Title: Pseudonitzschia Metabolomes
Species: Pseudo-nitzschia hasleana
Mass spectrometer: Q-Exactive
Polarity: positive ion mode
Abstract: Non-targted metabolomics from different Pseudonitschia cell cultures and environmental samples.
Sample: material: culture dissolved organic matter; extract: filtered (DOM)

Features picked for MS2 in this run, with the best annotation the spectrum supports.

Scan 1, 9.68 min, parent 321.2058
[(81.0701 20) [C6H9+] (91.0543 23) [C7H7+] (93.0700 11) [C7H9+] (95.0855 13) [C7H11+] (105.0700 26) [C8H9+] (117.0700 26) (119.0857 24) [C9H11+] (121.1013 11) [C9H13+] (123.0805 12) [C8H11O+ (C11H18O3 lost)] (129.0700 17) [C10H9+ (C9H20O4 lost)] (131.0857 63) [C10H11+ (C9H18O4 lost)] (133.1013 28) [C10H13+ (C9H16O4 lost)] (141.0699 16) (143.0857 30) [C11H11+ (C8H18O4 lost)] (145.1014 100) [C11H13+ (C8H16O4 lost)] (147.1170 13) [C11H15+ (C8H14O4 lost)] (155.0856 17) [C12H11+ (C7H18O4 lost)] (157.1014 12) [C12H13+ (C7H16O4 lost)] (159.1169 19) [C12H15+ (C7H14O4 lost)] (169.1014 39) [C13H13+ (C6H16O4 lost)] (183.1169 23) (185.1326 19) [C14H17+ (C5H12O4 lost)] (187.1484 33) [C14H19+ (C5H10O4 lost)] (201.1640 28) [C15H21+ (C4H8O4 lost)] (211.1485 59) [C16H19+ (C3H10O4 lost)] (229.1590 66) [C16H21O+ (C3H8O3 lost)] (303.1952 12) [C19H27O3+ (H2O lost)] (321.2055 64) [C19H29O4+ precursor]]
-> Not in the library, but it fragments like Verrucarol (CC1=CC2OC3CC(O)C(C)(C2(CO)CC1)C31CO1) offset by +54.0470 = +C4H6. That gives C19H28O4 ([M+H]+). The link is tentative.

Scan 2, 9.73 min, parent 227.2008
[(81.0701 24) [C6H9+ (C8H18O2 lost)] (83.0857 34) [C6H11+ (C8H16O2 lost)] (85.0650 18) [C5H9O+ (C9H18O lost)] (90.9767 8) (93.0700 17) [C7H9+ (C7H18O2 lost)] (95.0856 100) [C7H11+ (C7H16O2 lost)] (97.1014 16) [C7H13+ (C7H14O2 lost)] (99.0807 16) [C6H11O+ (C8H16O lost)] (100.1122 22) (107.0856 42) [C8H11+ (C6H16O2 lost)] (109.1013 90) [C8H13+ (C6H14O2 lost)] (111.1169 10) [C8H15+ (C6H12O2 lost)] (121.1013 67) [C9H13+ (C5H14O2 lost)] (123.0803 7) [C8H11O+ (C6H16O lost)] (123.1169 42) [C9H15+ (C5H12O2 lost)] (125.0962 8) [C8H13O+ (C6H14O lost)] (127.1114 9) [C8H15O+ (C6H12O lost)] (135.1170 57) (139.1119 9) [C9H15O+ (C5H12O lost)] (149.1327 60) [C11H17+ (C3H10O2 lost)] (151.1483 96) [C11H19+ (C3H8O2 lost)] (153.0912 5) (153.1277 8) [C10H17O+ (C4H10O lost)] (165.1639 6) [C12H21+ (C2H6O2 lost)] (167.1433 6) [C11H19O+ (C3H8O lost)] (186.1857 21) (191.1796 87) [C14H23+ (2 H2O lost)] (227.2012 13) [C14H27O2+ precursor]]
-> The ion is C14H27O2+. Estimated probability 1.00.

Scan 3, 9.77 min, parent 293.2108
[(81.0701 37) [C6H9+] (83.0856 18) [C6H11+] (93.0701 18) [C7H9+] (95.0857 39) [C7H11+ (C11H18O3 lost)] (97.0650 20) [C6H9O+ (C12H20O2 lost)] (97.1012 14) [C7H13+ (C11H16O3 lost)] (107.0856 23) [C8H11+ (C10H18O3 lost)] (109.1014 45) [C8H13+ (C10H16O3 lost)] (111.0077 18) [C5H3O3+ (C13H26 lost)] (111.0806 13) [C7H11O+ (C11H18O2 lost)] (119.0858 22) [C9H11+ (C9H18O3 lost)] (121.1013 34) [C9H13+ (C9H16O3 lost)] (123.0804 28) [C8H11O+ (C10H18O2 lost)] (123.1167 24) [C9H15+ (C9H14O3 lost)] (131.0856 16) [C10H11+ (C8H18O3 lost)] (133.1015 15) [C10H13+ (C8H16O3 lost)] (135.1168 20) [C10H15+ (C8H14O3 lost)] (137.0961 18) [C9H13O+ (C9H16O2 lost)] (139.0395 23) [C7H7O3+ (C11H22 lost)] (145.1011 14) [C11H13+ (C7H16O3 lost)] (147.1168 16) [C11H15+ (C7H14O3 lost)] (149.1328 28) [C11H17+ (C7H12O3 lost)] (159.1172 12) [C12H15+ (C6H14O3 lost)] (173.1329 13) [C13H17+ (C5H12O3 lost)] (175.1121 12) [C12H15O+ (C6H14O2 lost)] (237.1490 14) [C14H21O3+ (C4H8 lost)] (275.2008 22) [C18H27O2+ (H2O lost)] (293.2104 100) [C18H29O3+ precursor]]
-> The ion is C18H29O3+. Estimated probability 0.99.

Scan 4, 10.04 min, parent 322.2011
[(79.0546 4) [C6H7+] (83.0857 6) [C6H11+] (85.0649 9) [C5H9O+] (91.0546 3) (95.0857 5) [C7H11+] (97.1014 14) [C7H13+] (105.0700 4) [C8H9+] (107.0856 5) [C8H11+] (109.1012 5) [C8H13+] (119.0854 7) [C9H11+] (125.0962 9) [C8H13O+ (C10H15NO3 lost)] (137.0961 4) (150.0914 18) [C9H12NO+ (C9H16O3 lost)] (152.1071 18) [C9H14NO+ (C9H14O3 lost)] (160.0759 4) [C10H10NO+ (C8H18O3 lost)] (162.0916 100) [C10H12NO+ (C8H16O3 lost)] (177.1149 16) (190.1223 9) [C12H16NO+ (C6H12O3 lost)] (192.1467 3) (206.1543 3) (220.1419 5) (281.1510 3) (286.1809 3) (304.1910 18) [C18H26NO3+ (H2O lost)] (305.2336 2) (322.2055 30)]
-> The ion is C18H28NO4+. Estimated probability 0.99.

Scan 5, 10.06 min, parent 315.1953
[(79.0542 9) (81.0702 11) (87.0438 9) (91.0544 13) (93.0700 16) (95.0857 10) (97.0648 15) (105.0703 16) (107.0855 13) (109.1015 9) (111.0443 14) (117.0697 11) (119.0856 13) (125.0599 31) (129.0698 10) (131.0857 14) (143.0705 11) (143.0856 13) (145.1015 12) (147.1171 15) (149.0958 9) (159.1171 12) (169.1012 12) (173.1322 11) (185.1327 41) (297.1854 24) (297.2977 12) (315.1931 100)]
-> Not annotated.
